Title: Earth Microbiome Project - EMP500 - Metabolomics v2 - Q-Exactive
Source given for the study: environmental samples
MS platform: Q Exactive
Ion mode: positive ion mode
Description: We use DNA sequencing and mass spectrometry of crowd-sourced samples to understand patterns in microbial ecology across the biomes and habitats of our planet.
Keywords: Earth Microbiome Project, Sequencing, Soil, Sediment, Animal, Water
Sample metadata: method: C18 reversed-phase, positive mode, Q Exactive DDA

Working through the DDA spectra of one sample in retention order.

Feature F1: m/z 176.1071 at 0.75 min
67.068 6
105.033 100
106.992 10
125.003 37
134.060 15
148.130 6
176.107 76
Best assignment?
Ion C11H14NO+, likely [M+H]+ of C11H13NO; structure open.
Peak assignments: 176.107: precursor; 134.060: C8H8NO+ (C3H6 lost); 105.033: C7H5O+ (C4H9N lost)

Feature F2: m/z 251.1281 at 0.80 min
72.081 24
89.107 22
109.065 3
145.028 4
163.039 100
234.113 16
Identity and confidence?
Ion C14H19O4+, likely [M+H]+ of C14H18O4; structure open.
Peak assignments: 163.039: C9H7O3+ (C5H12O lost)
Candidates for C14H18O4 [M+H]+, with the chance of each: 1-(3,4-dihydroxyphenyl)-5-hydroxyoct-1-en-3-one, CCCC(O)CC(=O)C=Cc1ccc(O)c(O)c1, p=0.38; 1-(3,4-dihydroxyphenyl)-8-hydroxyoct-1-en-3-one, O=C(C=Cc1ccc(O)c(O)c1)CCCCCO, p=0.03; not listed, p=0.59

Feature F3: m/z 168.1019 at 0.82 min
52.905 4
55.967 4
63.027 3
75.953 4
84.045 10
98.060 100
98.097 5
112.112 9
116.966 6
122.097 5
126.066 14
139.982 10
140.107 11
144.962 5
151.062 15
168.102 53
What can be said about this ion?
Composition C9H14NO2+; not identified further.
Peak assignments: 168.102: precursor; 140.107: C8H14NO+ (CO lost); 122.097: C8H12N+ (CH2O2 lost); 112.112: C7H14N+ (C2O2 lost); 98.097: C6H12N+ (C3H2O2 lost); 98.060: C5H8NO+ (C4H6O lost); 84.045: C4H6NO+ (C5H8O lost)
